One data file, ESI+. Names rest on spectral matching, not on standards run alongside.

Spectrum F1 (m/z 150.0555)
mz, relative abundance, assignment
41.038, 9999, C3H5+ (loss of C5H3NO2)
42.033, 925, C2H4N+ (loss of C6H4O2)
51.023, 3684, C4H3+ (loss of C4H5NO2)
53.003, 458, C3HO+ (loss of C5H7NO)
53.038, 5903, C4H5+ (loss of C4H3NO2)
54.034, 1820, C3H4N+ (loss of C5H4O2)
56.048, 406, 
65.038, 5073, C5H5+ (loss of C3H3NO2)
66.033, 460, C4H4N+ (loss of C4H4O2)
67.054, 5122, C5H7+ (loss of C3HNO2)
77.038, 2527, C6H5+ (loss of C2H3NO2)
83.060, 666, 
93.057, 2732, C6H7N+•
94.065, 1831, C6H8N+ (loss of C2O2)
Annotation: Ion formula C8H8NO2+; adduct and structure open. Elutes at 10.0 min.

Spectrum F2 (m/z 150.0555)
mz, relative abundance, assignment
41.038, 547, C3H5+ (loss of C5H3NO2)
42.034, 418, C2H4N+ (loss of C6H4O2)
53.039, 2199, C4H5+ (loss of C4H3NO2)
65.038, 906, C5H5+ (loss of C3H3NO2)
67.054, 7143, C5H7+ (loss of C3HNO2)
77.039, 1245, C6H5+ (loss of C2H3NO2)
79.054, 822, C6H7+ (loss of C2HNO2)
81.033, 351, C5H5O+ (loss of C3H3NO)
83.060, 589, 
94.065, 9999, C6H8N+ (loss of C2O2)
106.064, 1802, C7H8N+ (loss of CO2)
122.060, 2362, C7H8NO+ (loss of CO)
148.038, 462, 
150.054, 2234, C8H8NO2+ precursor
Annotation: Neutral formula C8H9NO3 ([M+H-H2O]+); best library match Pyridoxal, SMILES Cc1ncc(CO)c(C=O)c1O. Elutes at 10.0 min.

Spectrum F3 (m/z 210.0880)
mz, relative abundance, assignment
41.038, 1709, C3H5+ (loss of C6H7N3O3)
42.034, 292, 
51.023, 233, 
53.038, 3398, C4H5+ (loss of C5H7N3O3)
65.038, 1593, C5H5+ (loss of C4H7N3O3)
67.054, 7758, C5H7+ (loss of C4H5N3O3)
77.039, 1649, C6H5+ (loss of C3H7N3O3)
79.054, 983, C6H7+ (loss of C3H5N3O3)
93.057, 649, 
94.065, 9999, C6H8N+ (loss of C3H4N2O3)
106.065, 1149, C7H8N+ (loss of C2H4N2O3)
122.060, 3361, C7H8NO+ (loss of C2H4N2O2)
148.040, 294, 
150.055, 2251, C8H8NO2+ (loss of CH4N2O)
Annotation: Ion formula C9H12N3O3+; adduct and structure open. Class: Pyridines and derivatives. Elutes at 9.9 min.

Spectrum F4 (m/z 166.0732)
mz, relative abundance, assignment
42.033, 9999, C2H4N+ (loss of C4H4N4O)
43.028, 818, 
53.013, 3015, C2HN2+ (loss of C4H7N3O)
54.033, 776, C3H4N+ (loss of C3H4N4O)
55.029, 2771, C2H3N2+ (loss of C4H5N3O)
67.029, 3359, C3H3N2+ (loss of C3H5N3O)
68.024, 1478, 
69.044, 3891, C3H5N2+ (loss of C3H3N3O)
79.029, 3640, C4H3N2+ (loss of C2H5N3O)
94.040, 1213, C4H4N3+ (loss of C2H4N2O)
106.065, 783, 
107.073, 850, 
124.050, 1683, C5H6N3O+ (loss of CH2N2)
149.046, 1294, C6H5N4O+ (loss of NH3)
Annotation: Ion C6H8N5O+, likely [M+H]+ of C6H7N5O; structure open. Class: Imidazopyrimidines. Elutes at 10.2 min.
Candidates for C6H7N5O [M+H]+, with the chance of each: 7-MeG, Cn1cnc2nc(N)nc(O)c21: 27% | 9-Methylguanine, Cn1cnc2c(O)nc(N)nc21: 22% | not listed: 51%

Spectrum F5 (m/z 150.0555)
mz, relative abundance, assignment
53.038, 140, C4H5+ (loss of C4H3NO2)
67.054, 561, C5H7+ (loss of C3HNO2)
78.035, 52, 
79.054, 105, C6H7+ (loss of C2HNO2)
83.060, 89, 
94.065, 2063, C6H8N+ (loss of C2O2)
95.049, 52, 
106.065, 570, C7H8N+ (loss of CO2)
122.060, 2097, C7H8NO+ (loss of CO)
150.055, 9999, C8H8NO2+ precursor
Annotation: Ion formula C8H8NO2+; adduct and structure open. Class: Pyridines and derivatives. Elutes at 10.0 min.
Candidates for C8H9NO3 [M+H-H2O]+, with the chance of each: Pyridoxal, Cc1ncc(CO)c(C=O)c1O: 30% | not listed: 70%

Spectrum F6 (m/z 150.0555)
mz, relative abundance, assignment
41.038, 9999, C3H5+ (loss of C5H3NO2)
42.034, 821, C2H4N+ (loss of C6H4O2)
51.023, 1254, C4H3+ (loss of C4H5NO2)
53.038, 4643, C4H5+ (loss of C4H3NO2)
54.031, 251, 
56.050, 485, 
65.038, 4462, C5H5+ (loss of C3H3NO2)
67.054, 3803, C5H7+ (loss of C3HNO2)
68.050, 234, 
77.039, 1853, C6H5+ (loss of C2H3NO2)
78.032, 273, 
92.049, 306, 
93.057, 1576, C6H7N+•
94.065, 1265, C6H8N+ (loss of C2O2)
Annotation: Ion formula C8H8NO2+; adduct and structure open. Elutes at 10.0 min.

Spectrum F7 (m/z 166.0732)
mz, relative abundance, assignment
42.033, 417, C2H4N+ (loss of C4H4N4O)
55.029, 239, C2H3N2+ (loss of C4H5N3O)
96.056, 321, C4H6N3+ (loss of C2H2N2O)
107.023, 471, C5H3N2O+ (loss of CH5N3)
123.067, 296, C5H7N4+ (loss of HNCO)
124.050, 6098, C5H6N3O+ (loss of CH2N2)
149.046, 9999, C6H5N4O+ (loss of NH3)
151.062, 644, 
166.073, 6659, C6H8N5O+ precursor
Annotation: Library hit: 7-MeG; C6H7N5O; [M+H]+; n1c(O)c2c(ncn2C)[nH]c1=N. Elutes at 10.2 min.

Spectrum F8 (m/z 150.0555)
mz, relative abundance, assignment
41.039, 1013, C3H5+ (loss of C5H3NO2)
42.033, 361, C2H4N+ (loss of C6H4O2)
53.038, 2593, C4H5+ (loss of C4H3NO2)
65.039, 989, C5H5+ (loss of C3H3NO2)
67.054, 7260, C5H7+ (loss of C3HNO2)
77.038, 1243, C6H5+ (loss of C2H3NO2)
79.054, 681, C6H7+ (loss of C2HNO2)
83.060, 591, 
93.056, 842, 
94.065, 9999, C6H8N+ (loss of C2O2)
106.065, 2240, C7H8N+ (loss of CO2)
122.060, 3003, C7H8NO+ (loss of CO)
148.039, 532, 
150.054, 1929, C8H8NO2+ precursor
Annotation: Pyridoxal, C8H9NO3, [M+H-H2O]+, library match (level 2). SMILES Cc1ncc(CO)c(C=O)c1O. Elutes at 10.0 min.

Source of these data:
Source: Mus musculus
MS platform: Agilent 6545 series quadrupole
This injection: mouse group: C; material: feces; treatment: naive, no treatment; time: day 0; strain: C57BL/6
Data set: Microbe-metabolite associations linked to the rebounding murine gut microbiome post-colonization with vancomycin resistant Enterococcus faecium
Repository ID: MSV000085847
